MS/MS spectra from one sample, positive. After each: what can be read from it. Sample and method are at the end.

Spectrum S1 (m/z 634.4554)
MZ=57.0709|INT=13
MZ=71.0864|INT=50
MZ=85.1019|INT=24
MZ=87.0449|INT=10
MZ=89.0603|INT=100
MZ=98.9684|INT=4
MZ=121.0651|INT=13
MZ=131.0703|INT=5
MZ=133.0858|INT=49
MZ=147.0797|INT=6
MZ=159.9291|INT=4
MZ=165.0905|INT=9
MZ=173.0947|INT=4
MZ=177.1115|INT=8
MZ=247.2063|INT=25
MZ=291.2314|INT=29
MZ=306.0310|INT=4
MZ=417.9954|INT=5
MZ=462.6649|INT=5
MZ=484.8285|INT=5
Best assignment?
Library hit: Nonoxynol-9; C33H60O10; [M+NH4]+; CCCCCCCCCc1ccc(OCCOCCOCCOCCOCCOCCOCCOCCOCCO)cc1. Compound class: Phenol ethers. Retention time: 76.7 min.
Annotated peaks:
- 291.2314 C19H31O2+
- 247.2063 C17H27O+
- 177.1115 C8H17O4+
- 165.0905 C10H13O2+
- 147.0797 C10H11O+
- 133.0858 C6H13O3+
- 131.0703 C6H11O3+
- 121.0651 C8H9O+
- 89.0603 C4H9O2+
- 87.0449 C4H7O2+
- 85.1019 C6H13+
- 71.0864 C5H11+
- 57.0709 C4H9+

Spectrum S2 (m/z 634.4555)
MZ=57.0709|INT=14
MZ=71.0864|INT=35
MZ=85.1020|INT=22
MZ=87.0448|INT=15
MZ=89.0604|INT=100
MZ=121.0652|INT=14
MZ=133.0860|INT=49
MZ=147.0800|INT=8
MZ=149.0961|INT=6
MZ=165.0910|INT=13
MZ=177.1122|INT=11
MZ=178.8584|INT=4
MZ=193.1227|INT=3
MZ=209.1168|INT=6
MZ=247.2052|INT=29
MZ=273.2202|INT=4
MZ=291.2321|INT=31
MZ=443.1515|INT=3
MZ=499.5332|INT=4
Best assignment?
[M+NH4]+ of Nonoxynol-9 (C33H60O10); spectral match. C(CCC)CCCCCc1ccc(OCCOCCOCCOCCOCCOCCOCCOCCOCCO)cc1. Belongs to Benzenoids / Phenol ethers. Retention time: 76.8 min.
Annotated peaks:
- 291.2321 C19H31O2+
- 247.2052 C17H27O+
- 209.1168 C12H17O3+
- 193.1227 C12H17O2+
- 177.1122 C8H17O4+
- 165.0910 C10H13O2+
- 149.0961 C10H13O+
- 147.0800 C10H11O+
- 133.0860 C6H13O3+
- 121.0652 C8H9O+
- 89.0604 C4H9O2+
- 87.0448 C4H7O2+
- 85.1020 C6H13+
- 71.0864 C5H11+
- 57.0709 C4H9+

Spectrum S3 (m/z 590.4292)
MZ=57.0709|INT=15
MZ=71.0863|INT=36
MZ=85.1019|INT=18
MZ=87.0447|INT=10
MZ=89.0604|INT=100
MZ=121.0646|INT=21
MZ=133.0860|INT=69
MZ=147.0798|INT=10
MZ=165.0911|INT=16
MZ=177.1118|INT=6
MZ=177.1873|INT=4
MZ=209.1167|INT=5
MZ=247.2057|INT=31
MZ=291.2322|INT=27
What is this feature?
C31H60NO9+; most likely C31H56O9 as [M+NH4]+. No structure assigned. Likely class: Phenol ethers. Confidence 0.98. Retention time: 76.8 min.
Annotated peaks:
- 291.2322 C19H31O2+
- 247.2057 C17H27O+
- 209.1167 C12H17O3+
- 165.0911 C10H13O2+
- 147.0798 C10H11O+
- 121.0646 C8H9O+
- 87.0447 C4H7O2+
- 85.1019 C6H13+
- 71.0863 C5H11+
- 57.0709 C4H9+
Candidates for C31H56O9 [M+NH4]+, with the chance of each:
- CCCCCCCCCc1ccc(OCCOCCOCCOCCOCCOCCOCCOCCO)cc1 (0.42)
- CCCCCCC(C)(C)c1ccc(OCCOCCOCCOCCOCCOCCOCCOCCO)cc1 (0.07)
- CCC(C)CCC(CC)c1ccc(OCCOCCOCCOCCOCCOCCOCCOCCO)cc1 (0.03)
- other (0.48)

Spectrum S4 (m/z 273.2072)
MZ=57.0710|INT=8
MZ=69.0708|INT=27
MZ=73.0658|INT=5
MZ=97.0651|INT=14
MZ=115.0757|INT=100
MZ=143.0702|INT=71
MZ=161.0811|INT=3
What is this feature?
C15H29O4+; most likely C15H28O4 as [M+H]+. No structure assigned. Likely class: Fatty Acyls. Confidence 0.99. Retention time: 77.1 min.
Annotated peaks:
- 143.0702 C7H11O3+
- 115.0757 C6H11O2+
- 97.0651 C6H9O+
- 73.0658 C4H9O+
- 69.0708 C5H9+

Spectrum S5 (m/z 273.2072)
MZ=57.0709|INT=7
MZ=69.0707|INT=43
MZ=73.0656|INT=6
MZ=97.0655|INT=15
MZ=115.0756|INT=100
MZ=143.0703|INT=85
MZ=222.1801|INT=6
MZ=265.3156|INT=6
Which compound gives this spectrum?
C15H29O4+; most likely C15H28O4 as [M+H]+. No structure assigned. Likely class: Fatty Acyls. Confidence 0.99. Retention time: 77.2 min.
Annotated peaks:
- 143.0703 C7H11O3+
- 115.0756 C6H11O2+
- 97.0655 C6H9O+
- 73.0656 C4H9O+
- 69.0707 C5H9+
- 57.0709 C4H9+

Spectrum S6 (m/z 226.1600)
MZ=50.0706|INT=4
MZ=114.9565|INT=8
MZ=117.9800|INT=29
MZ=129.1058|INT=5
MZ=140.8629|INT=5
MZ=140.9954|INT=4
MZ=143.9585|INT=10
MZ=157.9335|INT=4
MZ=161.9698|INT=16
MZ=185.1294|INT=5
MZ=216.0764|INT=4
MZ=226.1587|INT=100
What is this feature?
No annotation. Retention time: 77.2 min.

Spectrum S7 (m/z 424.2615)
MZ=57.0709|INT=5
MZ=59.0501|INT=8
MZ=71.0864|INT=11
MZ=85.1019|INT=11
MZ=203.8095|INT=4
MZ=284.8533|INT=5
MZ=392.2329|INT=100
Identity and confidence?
Unknown. Retention time: 77.3 min.

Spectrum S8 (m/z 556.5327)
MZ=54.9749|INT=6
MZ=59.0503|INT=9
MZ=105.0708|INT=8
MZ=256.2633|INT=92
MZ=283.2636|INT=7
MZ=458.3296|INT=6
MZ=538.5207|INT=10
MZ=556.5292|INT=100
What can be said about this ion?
Composition C34H70NO4+; not identified further. Confidence 0.97. Retention time: 77.6 min.
Annotated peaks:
- 556.5292 C34H70NO4+ (precursor)
- 538.5207 C34H68NO3+ loss of H2O
- 283.2636 C18H35O2+
- 256.2633 C16H34NO+
- 105.0708 C8H9+

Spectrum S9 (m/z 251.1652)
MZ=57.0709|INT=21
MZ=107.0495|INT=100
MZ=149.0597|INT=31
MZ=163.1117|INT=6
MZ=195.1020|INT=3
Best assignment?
C15H23O3+; most likely C15H22O3 as [M+H]+. No structure assigned. Confidence 1.00. Retention time: 77.6 min.
Annotated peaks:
- 163.1117 C11H15O+ loss of C4H8O2
- 149.0597 C9H9O2+
- 107.0495 C7H7O+
- 57.0709 C4H9+
Candidates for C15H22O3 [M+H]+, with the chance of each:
- ethyl 3-(3-tert-butyl-4-hydroxyphenyl)propanoate, CCOC(=O)CCc1ccc(O)c(C(C)(C)C)c1 (in silico) (0.16)
- other (0.84)

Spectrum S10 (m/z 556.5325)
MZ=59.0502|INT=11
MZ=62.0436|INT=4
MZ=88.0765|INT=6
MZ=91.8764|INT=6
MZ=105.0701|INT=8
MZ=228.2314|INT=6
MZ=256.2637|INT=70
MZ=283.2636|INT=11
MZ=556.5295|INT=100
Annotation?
Composition C34H70NO4+; not identified further. Confidence 0.97. Retention time: 77.6 min.
Annotated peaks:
- 556.5295 C34H70NO4+ (precursor)
- 283.2636 C18H35O2+
- 256.2637 C16H34NO+
- 105.0701 C8H9+
- 88.0765 C4H10NO+
- 59.0502 C3H7O+

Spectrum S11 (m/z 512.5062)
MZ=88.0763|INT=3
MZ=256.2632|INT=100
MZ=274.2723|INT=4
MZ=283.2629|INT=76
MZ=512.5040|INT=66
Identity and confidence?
Composition C32H66NO3+; not identified further. Confidence 0.99. Retention time: 77.7 min.
Annotated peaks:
- 512.5040 C32H66NO3+ (precursor)
- 283.2629 C18H35O2+
- 256.2632 C16H34NO+

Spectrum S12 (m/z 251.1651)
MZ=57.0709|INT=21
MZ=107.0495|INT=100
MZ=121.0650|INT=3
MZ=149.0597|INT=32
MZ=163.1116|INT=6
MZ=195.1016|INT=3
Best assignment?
C15H23O3+; most likely C15H22O3 as [M+H]+. No structure assigned. Confidence 1.00. Retention time: 77.7 min.
Annotated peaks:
- 163.1116 C11H15O+ loss of C4H8O2
- 149.0597 C9H9O2+
- 107.0495 C7H7O+
- 57.0709 C4H9+
Candidates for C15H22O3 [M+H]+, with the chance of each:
- ethyl 3-(3-tert-butyl-4-hydroxyphenyl)propanoate, CCOC(=O)CCc1ccc(O)c(C(C)(C)C)c1 (in silico) (0.16)
- other (0.84)

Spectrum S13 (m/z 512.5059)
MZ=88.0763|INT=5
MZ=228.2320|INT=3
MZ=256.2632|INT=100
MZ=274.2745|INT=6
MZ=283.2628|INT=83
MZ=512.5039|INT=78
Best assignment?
Composition C32H66NO3+; not identified further. Confidence 0.99. Retention time: 77.7 min.
Annotated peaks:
- 512.5039 C32H66NO3+ (precursor)
- 283.2628 C18H35O2+
- 274.2745 C16H36NO2+
- 256.2632 C16H34NO+
- 88.0763 C4H10NO+

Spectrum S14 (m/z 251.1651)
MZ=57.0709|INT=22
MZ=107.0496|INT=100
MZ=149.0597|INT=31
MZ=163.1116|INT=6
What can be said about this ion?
C15H23O3+; most likely C15H22O3 as [M+H]+. No structure assigned. Confidence 1.00. Retention time: 77.7 min.
Annotated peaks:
- 163.1116 C11H15O+ loss of C4H8O2
- 149.0597 C9H9O2+
- 107.0496 C7H7O+
- 57.0709 C4H9+
Candidates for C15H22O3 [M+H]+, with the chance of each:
- ethyl 3-(3-tert-butyl-4-hydroxyphenyl)propanoate, CCOC(=O)CCc1ccc(O)c(C(C)(C)C)c1 (in silico) (0.16)
- other (0.84)

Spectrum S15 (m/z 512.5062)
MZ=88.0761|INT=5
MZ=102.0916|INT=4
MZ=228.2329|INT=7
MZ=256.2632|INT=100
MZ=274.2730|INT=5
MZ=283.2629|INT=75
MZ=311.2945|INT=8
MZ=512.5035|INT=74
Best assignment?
Composition C32H66NO3+; not identified further. Confidence 0.99. Retention time: 77.7 min.
Annotated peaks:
- 512.5035 C32H66NO3+ (precursor)
- 311.2945 C20H39O2+
- 283.2629 C18H35O2+
- 256.2632 C16H34NO+
- 228.2329 C14H30NO+
- 102.0916 C5H12NO+
- 88.0761 C4H10NO+

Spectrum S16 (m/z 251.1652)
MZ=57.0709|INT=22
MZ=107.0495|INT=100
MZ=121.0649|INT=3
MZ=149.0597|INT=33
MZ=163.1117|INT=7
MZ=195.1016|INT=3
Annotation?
C15H23O3+; most likely C15H22O3 as [M+H]+. No structure assigned. Confidence 1.00. Retention time: 77.7 min.
Annotated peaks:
- 163.1117 C11H15O+ loss of C4H8O2
- 149.0597 C9H9O2+
- 107.0495 C7H7O+
- 57.0709 C4H9+
Candidates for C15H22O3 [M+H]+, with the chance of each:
- ethyl 3-(3-tert-butyl-4-hydroxyphenyl)propanoate, CCOC(=O)CCc1ccc(O)c(C(C)(C)C)c1 (in silico) (0.16)
- other (0.84)

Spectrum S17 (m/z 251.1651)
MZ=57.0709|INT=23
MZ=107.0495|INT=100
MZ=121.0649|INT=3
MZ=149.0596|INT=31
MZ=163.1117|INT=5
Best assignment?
C15H23O3+; most likely C15H22O3 as [M+H]+. No structure assigned. Confidence 1.00. Retention time: 77.7 min.
Annotated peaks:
- 163.1117 C11H15O+ loss of C4H8O2
- 149.0596 C9H9O2+
- 107.0495 C7H7O+
- 57.0709 C4H9+
Candidates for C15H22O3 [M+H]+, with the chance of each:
- ethyl 3-(3-tert-butyl-4-hydroxyphenyl)propanoate, CCOC(=O)CCc1ccc(O)c(C(C)(C)C)c1 (in silico) (0.16)
- other (0.84)

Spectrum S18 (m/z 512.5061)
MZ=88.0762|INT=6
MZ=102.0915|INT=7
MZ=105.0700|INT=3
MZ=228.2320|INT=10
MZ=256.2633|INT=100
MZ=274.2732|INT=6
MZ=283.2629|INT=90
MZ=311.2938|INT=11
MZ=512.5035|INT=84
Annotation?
Composition C32H66NO3+; not identified further. Confidence 0.99. Retention time: 77.7 min.
Annotated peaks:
- 512.5035 C32H66NO3+ (precursor)
- 283.2629 C18H35O2+
- 256.2633 C16H34NO+
- 228.2320 C14H30NO+
- 102.0915 C5H12NO+
- 88.0762 C4H10NO+

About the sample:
Organism: Streptomyces coelicolor
Mass spectrometer: Diones UltiMate 3000
Preparation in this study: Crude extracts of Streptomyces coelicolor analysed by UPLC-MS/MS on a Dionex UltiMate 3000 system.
Project: Streptomyces data August 2019
